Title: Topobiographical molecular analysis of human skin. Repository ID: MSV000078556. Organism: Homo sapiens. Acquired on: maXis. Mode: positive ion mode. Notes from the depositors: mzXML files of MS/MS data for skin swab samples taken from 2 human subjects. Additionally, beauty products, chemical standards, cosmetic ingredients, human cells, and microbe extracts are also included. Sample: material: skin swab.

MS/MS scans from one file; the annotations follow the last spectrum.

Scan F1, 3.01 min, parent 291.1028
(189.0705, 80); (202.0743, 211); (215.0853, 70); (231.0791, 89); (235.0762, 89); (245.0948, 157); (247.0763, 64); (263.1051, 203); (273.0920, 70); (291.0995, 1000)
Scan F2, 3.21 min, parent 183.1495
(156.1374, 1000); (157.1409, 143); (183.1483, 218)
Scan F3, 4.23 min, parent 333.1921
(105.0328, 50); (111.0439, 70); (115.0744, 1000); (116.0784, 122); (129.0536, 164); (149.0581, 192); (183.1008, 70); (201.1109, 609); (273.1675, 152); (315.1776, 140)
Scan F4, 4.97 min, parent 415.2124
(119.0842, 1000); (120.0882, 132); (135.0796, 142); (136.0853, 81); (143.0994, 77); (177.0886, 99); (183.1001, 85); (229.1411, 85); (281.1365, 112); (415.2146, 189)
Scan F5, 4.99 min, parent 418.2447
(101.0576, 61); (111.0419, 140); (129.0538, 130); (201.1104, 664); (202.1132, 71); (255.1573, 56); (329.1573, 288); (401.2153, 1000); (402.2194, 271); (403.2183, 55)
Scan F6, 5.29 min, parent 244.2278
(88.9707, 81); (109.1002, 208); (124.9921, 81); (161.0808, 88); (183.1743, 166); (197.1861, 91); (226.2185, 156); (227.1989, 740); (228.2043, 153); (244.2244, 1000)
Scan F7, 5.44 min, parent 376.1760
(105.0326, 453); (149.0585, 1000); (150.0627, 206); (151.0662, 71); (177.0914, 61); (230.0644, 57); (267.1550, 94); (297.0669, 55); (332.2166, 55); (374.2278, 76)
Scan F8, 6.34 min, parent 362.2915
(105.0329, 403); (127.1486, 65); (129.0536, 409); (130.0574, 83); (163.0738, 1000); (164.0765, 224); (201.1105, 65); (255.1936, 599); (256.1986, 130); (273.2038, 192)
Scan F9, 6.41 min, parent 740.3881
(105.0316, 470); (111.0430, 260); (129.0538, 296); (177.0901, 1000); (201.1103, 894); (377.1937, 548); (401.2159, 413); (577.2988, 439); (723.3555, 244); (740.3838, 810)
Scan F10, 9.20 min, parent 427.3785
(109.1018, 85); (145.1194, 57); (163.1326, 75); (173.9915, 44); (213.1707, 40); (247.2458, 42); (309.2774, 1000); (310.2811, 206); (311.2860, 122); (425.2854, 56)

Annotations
F1 (291.1028): The ion is C19H15O3+.
Peaks:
- 189.0705 C15H9+
- 215.0853 C17H11+
- 231.0791 C17H11O+
- 235.0762 C16H11O2+
- 245.0948 C18H13O+
- 247.0763 C17H11O2+
- 263.1051 C18H15O2+
- 273.0920 C19H13O2+
F2 (183.1495): Likely formula C10H18N2O ([M+H]+, ion C10H19N2O+).
Peaks:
- 156.1374 C9H18NO+
- 183.1483 C10H19N2O+ precursor
Ranked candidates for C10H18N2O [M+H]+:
- 4% 2-methyl-2-(oxolan-2-ylmethylamino)butanenitrile, CCC(C)(C#N)NCC1CCCO1
- 3% 2-(oxolan-2-ylmethylamino)pentanenitrile, CCCC(C#N)NCC1CCCO1
- 3% CN(CC1CCCO1)C(C)(C)C#N
- 90% none of these
F3 (333.1921): Likely formula C16H28O7 ([M+H]+, ion C16H29O7+).
Peaks:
- 105.0328 C7H5O+
- 111.0439 C6H7O2+
- 115.0744 C6H11O2+
- 129.0536 C6H9O3+
- 149.0581 C9H9O2+
- 183.1008 C10H15O3+
- 201.1109 C10H17O4+
- 273.1675 C14H25O5+
- 315.1776 C16H27O6+
F4 (415.2124): The ion is C24H31O6+.
Peaks:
- 119.0842 C9H11+
- 135.0796 C9H11O+
- 177.0886 C11H13O2+
- 183.1001 C10H15O3+
- 229.1411 C12H21O4+
- 281.1365 C15H21O5+
F5 (418.2447): The ion is C20H36NO8+.
Peaks:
- 101.0576 C5H9O2+
- 111.0419 C6H7O2+
- 129.0538 C6H9O3+
- 201.1104 C10H17O4+
- 255.1573 C14H23O4+
- 329.1573 C16H25O7+
- 401.2153 C20H33O8+
F6 (244.2278): The ion is C14H30NO2+.
Peaks:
- 109.1002 C8H13+
- 183.1743 C12H23O+
- 227.1989 C14H27O2+
- 244.2244 C14H30NO2+ precursor
F7 (376.1760): The ion is C20H26NO6+.
Peaks:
- 105.0326 C7H5O+
- 149.0585 C9H9O2+
- 177.0914 C11H13O2+
- 230.0644 C9H12NO6+
- 267.1550 C15H23O4+
Ranked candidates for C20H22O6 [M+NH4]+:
- 21% Triethylene glycol dibenzoate, O=C(OCCOCCOCCOC(=O)c1ccccc1)c1ccccc1
- 79% none of these
F8 (362.2915): Likely formula C19H36O5 ([M+NH4]+, ion C19H40NO5+).
Peaks:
- 105.0329 C7H5O+
- 127.1486 C9H19+
- 129.0536 C6H9O3+
- 163.0738 C10H11O2+
- 273.2038 C15H29O4+
F9 (740.3881): The ion is C37H58NO14+.
Peaks:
- 105.0316 C7H5O+
- 111.0430 C6H7O2+
- 129.0538 C6H9O3+
- 177.0901 C11H13O2+
- 201.1103 C10H17O4+
- 377.1937 C21H29O6+
- 401.2159 C20H33O8+
- 577.2988 C31H45O10+
- 723.3555 C37H55O14+
- 740.3838 C37H58NO14+ precursor
F10 (427.3785): Likely formula C26H50O4 ([M+H]+, ion C26H51O4+).
Peaks:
- 109.1018 C8H13+
- 163.1326 C8H19O3+
- 309.2774 C20H37O2+
Ranked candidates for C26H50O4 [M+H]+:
- 48% 2-(2-butoxyethoxy)ethyl (Z)-octadec-9-enoate, CCCCCCCCC=CCCCCCCCC(=O)OCCOCCOCCCC
- 52% none of these
